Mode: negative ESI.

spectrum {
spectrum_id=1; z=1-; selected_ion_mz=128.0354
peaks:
57.034 <6%> (C3H5O- (loss of C2HNO2)),
60.987 <6%>,
65.958 <6%>,
86.025 <9%> (C3H4NO2- (loss of C2H2O)),
128.035 <100%> (precursor)
}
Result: Ion formula C5H6NO3-; adduct and structure open. Confidence 0.98. RT 12.2 min. Collision energy 35.

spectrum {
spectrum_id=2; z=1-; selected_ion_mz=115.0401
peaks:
59.013 <68%> (C2H3O2- (loss of C3H4O)),
68.996 <27%>,
70.898 <13%>,
71.013 <47%> (C3H3O2- (loss of C2H4O)),
71.050 <100%> (C4H7O- (loss of CO2)),
87.056 <22%>,
97.931 <82%>,
115.040 <71%> (precursor)
}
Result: Ion formula C5H7O3-; adduct and structure open. Confidence 1.00. RT 12.2 min. Collision energy 35.

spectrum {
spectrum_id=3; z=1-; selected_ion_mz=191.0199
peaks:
57.034 <9%> (C3H5O-),
59.014 <3%> (C2H3O2- acetate or sugar cross-ring ion),
67.019 <5%> (C4H3O-),
85.029 <27%> (C4H5O2-),
87.008 <46%> (C3H3O3-),
111.008 <100%> (C5H3O3- (loss of CH4O4)),
129.019 <6%> (C5H5O4- (loss of CH2O3)),
191.019 <8%> (precursor)
}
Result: [M-H]-, C6H8O7, O=C(O)CC(O)(CC(=O)O)C(=O)O, Citric acid [level 2]. (Carboxylic acids and derivatives). RT 12.2 min. Collision energy 35.

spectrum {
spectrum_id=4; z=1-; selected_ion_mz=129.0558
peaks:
57.034 <77%> (C3H5O- (loss of C3H4O2)),
58.030 <16%>,
59.014 <77%> (C2H3O2- (loss of C4H6O)),
60.009 <34%>,
83.050 <27%> (C5H7O- (loss of CH2O2)),
85.029 <100%> (C4H5O2- (loss of C2H4O)),
85.066 <35%> (C5H9O- (loss of CO2)),
101.024 <21%> (C4H5O3- (loss of C2H4)),
111.045 <23%> (C6H7O2- (loss of H2O)),
129.055 <54%> (precursor)
}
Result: Ion formula C6H9O3-; adduct and structure open. Confidence 1.00. RT 12.2 min. Collision energy 35.

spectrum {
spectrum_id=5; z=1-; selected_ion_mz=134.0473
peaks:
65.014 <3%> (C3HN2- (loss of C2H3N3)),
68.025 <1%>,
92.025 <10%> (C4H2N3- (loss of CH2N2)),
107.036 <35%> (C4H3N4- (loss of HCN)),
134.047 <100%> (precursor)
}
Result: [M-H]- of C5H5N5: Adenine, Nc1nc[nH]c2ncnc1-2. Confidence 0.95. RT 12.2 min. Collision energy 35.
Candidates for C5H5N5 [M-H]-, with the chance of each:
  Adenine, Nc1nc[nH]c2ncnc1-2 95%
  not listed 5%

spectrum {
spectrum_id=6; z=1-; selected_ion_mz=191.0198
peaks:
57.034 <9%> (C3H5O-),
59.014 <5%> (C2H3O2- acetate or sugar cross-ring ion),
67.019 <5%> (C4H3O-),
85.029 <27%> (C4H5O2-),
87.008 <52%> (C3H3O3-),
111.008 <100%> (C5H3O3- (loss of CH4O4)),
129.019 <6%> (C5H5O4- (loss of CH2O3)),
191.019 <7%> (precursor)
}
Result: [M-H]-, C6H8O7, O=C(O)CC(O)(CC(=O)O)C(=O)O, Citric acid [level 2]. Belongs to Organic acids and derivatives / Carboxylic acids and derivatives. RT 12.2 min. Collision energy 35.

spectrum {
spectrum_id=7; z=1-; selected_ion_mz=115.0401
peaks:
59.013 <57%> (C2H3O2- (loss of C3H4O)),
67.883 <11%>,
68.995 <31%>,
69.034 <10%> (C4H5O- (loss of CH2O2)),
71.014 <39%> (C3H3O2- (loss of C2H4O)),
71.050 <100%> (C4H7O- (loss of CO2)),
87.056 <14%>,
97.029 <19%> (C5H5O2- (loss of H2O)),
97.931 <75%>,
115.040 <48%> (precursor)
}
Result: Ion formula C5H7O3-; adduct and structure open. Confidence 1.00. RT 12.2 min. Collision energy 35.

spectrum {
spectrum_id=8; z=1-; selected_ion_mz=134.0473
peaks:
65.014 <3%> (C3HN2- (loss of C2H3N3)),
68.025 <1%>,
92.025 <12%> (C4H2N3- (loss of CH2N2)),
107.036 <39%> (C4H3N4- (loss of HCN)),
134.047 <100%> (precursor)
}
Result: [M-H]- of C5H5N5: Adenine, Nc1nc[nH]c2ncnc1-2. Confidence 0.95. RT 12.3 min. Collision energy 35.
Candidates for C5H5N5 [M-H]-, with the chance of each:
  Adenine, Nc1nc[nH]c2ncnc1-2 95%
  not listed 5%

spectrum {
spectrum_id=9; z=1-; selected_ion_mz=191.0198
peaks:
57.034 <9%> (C3H5O-),
59.013 <3%> (C2H3O2- acetate or sugar cross-ring ion),
67.019 <4%> (C4H3O-),
85.029 <25%> (C4H5O2-),
87.008 <46%> (C3H3O3-),
111.008 <100%> (C5H3O3- (loss of CH4O4)),
129.019 <4%> (C5H5O4- (loss of CH2O3)),
191.019 <7%> (precursor)
}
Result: Level 2: Citric acid | C6H8O7 | [M-H]- | O=C(O)CC(O)(CC(=O)O)C(=O)O. Compound class: Organic acids and derivatives / Carboxylic acids and derivatives. RT 12.3 min. Collision energy 35.

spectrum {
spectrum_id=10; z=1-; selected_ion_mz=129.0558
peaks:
57.034 <62%> (C3H5O- (loss of C3H4O2)),
59.014 <41%> (C2H3O2- (loss of C4H6O)),
60.009 <26%>,
73.029 <12%> (C3H5O2- (loss of C3H4O)),
83.050 <27%> (C5H7O- (loss of CH2O2)),
85.029 <100%> (C4H5O2- (loss of C2H4O)),
85.066 <32%> (C5H9O- (loss of CO2)),
111.045 <30%> (C6H7O2- (loss of H2O)),
119.103 <11%>,
129.055 <55%> (precursor)
}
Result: Ion formula C6H9O3-; adduct and structure open. Confidence 1.00. RT 12.3 min. Collision energy 35.

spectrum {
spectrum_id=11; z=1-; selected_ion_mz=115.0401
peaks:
59.014 <64%> (C2H3O2- (loss of C3H4O)),
68.995 <35%>,
71.013 <40%> (C3H3O2- (loss of C2H4O)),
71.050 <100%> (C4H7O- (loss of CO2)),
87.056 <15%>,
97.931 <98%>,
115.040 <55%> (precursor)
}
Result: Ion formula C5H7O3-; adduct and structure open. Confidence 1.00. RT 12.3 min. Collision energy 35.

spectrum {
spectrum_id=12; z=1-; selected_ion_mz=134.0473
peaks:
65.014 <3%> (C3HN2- (loss of C2H3N3)),
68.025 <1%>,
92.025 <10%> (C4H2N3- (loss of CH2N2)),
107.036 <35%> (C4H3N4- (loss of HCN)),
134.047 <100%> (precursor)
}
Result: [M-H]- of C5H5N5: Adenine, Nc1nc[nH]c2ncnc1-2. Confidence 0.95. RT 12.4 min. Collision energy 35.
Candidates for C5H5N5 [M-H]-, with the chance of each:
  Adenine, Nc1nc[nH]c2ncnc1-2 95%
  not listed 5%

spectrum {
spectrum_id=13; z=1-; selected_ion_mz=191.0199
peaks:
57.034 <9%> (C3H5O-),
59.013 <4%> (C2H3O2- acetate or sugar cross-ring ion),
67.019 <4%> (C4H3O-),
85.029 <25%> (C4H5O2-),
87.008 <45%> (C3H3O3-),
111.008 <100%> (C5H3O3- (loss of CH4O4)),
129.019 <5%> (C5H5O4- (loss of CH2O3)),
191.019 <6%> (precursor)
}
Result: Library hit: Citric acid; C6H8O7; [M-H]-; O=C(O)CC(O)(CC(=O)O)C(=O)O. (Carboxylic acids and derivatives). RT 12.4 min. Collision energy 35.

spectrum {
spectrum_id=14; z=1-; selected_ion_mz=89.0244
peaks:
55.039 <3%>,
59.014 <10%> (C2H3O2- (loss of CH2O)),
66.091 <3%>,
89.024 <100%> (precursor)
}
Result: Ion C3H5O3-, likely [M-H]- of C3H6O3; structure open. Confidence 0.91. RT 12.4 min. Collision energy 35.
Candidates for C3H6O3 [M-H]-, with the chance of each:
  3-hydroxypropionic acid, O=C(O)CCO 36%
  Methoxyacetic acid, COCC(=O)O 10%
  3-(hydroxymethyl)oxiran-2-ol, OCC1OC1O 9%
  not listed 45%

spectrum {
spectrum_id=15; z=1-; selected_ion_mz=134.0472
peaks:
65.014 <3%> (C3HN2- (loss of C2H3N3)),
68.025 <1%>,
92.025 <11%> (C4H2N3- (loss of CH2N2)),
107.036 <39%> (C4H3N4- (loss of HCN)),
134.047 <100%> (precursor)
}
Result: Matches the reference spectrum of Adenine. Formula C5H5N5, ion [M-H]-, structure Nc1ncnc2[nH]cnc12. Belongs to Organoheterocyclic compounds / Imidazopyrimidines. RT 12.4 min. Collision energy 35.

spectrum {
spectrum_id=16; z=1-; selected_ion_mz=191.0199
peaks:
57.034 <9%> (C3H5O-),
59.013 <5%> (C2H3O2- acetate or sugar cross-ring ion),
67.019 <4%> (C4H3O-),
85.029 <26%> (C4H5O2-),
87.008 <53%> (C3H3O3-),
111.008 <100%> (C5H3O3- (loss of CH4O4)),
129.019 <5%> (C5H5O4- (loss of CH2O3)),
191.019 <10%> (precursor)
}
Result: Citric acid, C6H8O7, [M-H]-, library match (level 2). SMILES O=C(O)CC(O)(CC(=O)O)C(=O)O. Belongs to Organic acids and derivatives > Carboxylic acids and derivatives. RT 12.5 min. Collision energy 35.

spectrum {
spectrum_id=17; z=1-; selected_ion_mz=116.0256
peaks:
59.014 <29%>,
62.003 <3%> (C4N- (loss of C2H2N2)),
65.014 <11%>,
66.075 <2%>,
72.045 <5%>,
74.024 <8%>,
82.923 <2%>,
89.014 <55%>,
98.024 <5%>,
116.025 <100%> (precursor)
}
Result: Ion C6H2N3-, likely [M-H]- of C6H3N3; structure open. Confidence 0.98. RT 12.5 min. Collision energy 35.
Candidates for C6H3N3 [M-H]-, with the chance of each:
  prop-2-ene-1,1,3-tricarbonitrile, N#CC=CC(C#N)C#N 18%
  1H-pyrrole-3,4-dicarbonitrile, N#Cc1c[nH]cc1C#N 11%
  1H-pyrrole-2,4-dicarbonitrile, N#Cc1c[nH]c(C#N)c1 3%
  not listed 68%

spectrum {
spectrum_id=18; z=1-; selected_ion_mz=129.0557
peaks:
57.034 <99%> (C3H5O- (loss of C3H4O2)),
59.014 <65%> (C2H3O2- (loss of C4H6O)),
60.009 <48%>,
83.050 <49%> (C5H7O- (loss of CH2O2)),
85.029 <100%> (C4H5O2- (loss of C2H4O)),
85.066 <19%> (C5H9O- (loss of CO2)),
95.077 <17%>,
101.024 <33%> (C4H5O3- (loss of C2H4)),
111.045 <34%> (C6H7O2- (loss of H2O)),
129.055 <77%> (precursor)
}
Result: Ion formula C6H9O3-; adduct and structure open. Confidence 1.00. RT 12.5 min. Collision energy 35.

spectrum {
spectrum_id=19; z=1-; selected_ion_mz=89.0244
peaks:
52.953 <3%>,
59.014 <10%> (C2H3O2- (loss of CH2O)),
71.014 <4%> (C3H3O2- (loss of H2O)),
82.943 <3%>,
89.024 <100%> (precursor)
}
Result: Ion C3H5O3-, likely [M-H]- of C3H6O3; structure open. Likely class: Organooxygen compounds. Confidence 0.92. RT 12.5 min. Collision energy 35.
Candidates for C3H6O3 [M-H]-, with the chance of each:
  3-hydroxypropionic acid, O=C(O)CCO 30%
  Dihydroxyacetone, O=C(CO)CO 10%
  3-(hydroxymethyl)oxiran-2-ol, OCC1OC1O 10%
  not listed 50%

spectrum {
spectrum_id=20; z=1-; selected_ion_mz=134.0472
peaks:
65.014 <3%> (C3HN2- (loss of C2H3N3)),
68.025 <1%>,
92.025 <12%> (C4H2N3- (loss of CH2N2)),
107.036 <38%> (C4H3N4- (loss of HCN)),
134.047 <100%> (precursor)
}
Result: [M-H]- of C5H5N5: Adenine, Nc1nc[nH]c2ncnc1-2. Confidence 0.95. RT 12.5 min. Collision energy 35.
Candidates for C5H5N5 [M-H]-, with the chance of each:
  Adenine, Nc1nc[nH]c2ncnc1-2 95%
  not listed 5%

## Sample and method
Organism or sample type: Homo sapiens
Acquired on: Thermo Orbitrap Fusion Lumos Tribrid
This injection: clinical group: leukemia; method: HILIC negative mode; material: pre-infusion CD19 CAR-T cells; sample source: CAR-T cells; outcome: Long term responders
Study: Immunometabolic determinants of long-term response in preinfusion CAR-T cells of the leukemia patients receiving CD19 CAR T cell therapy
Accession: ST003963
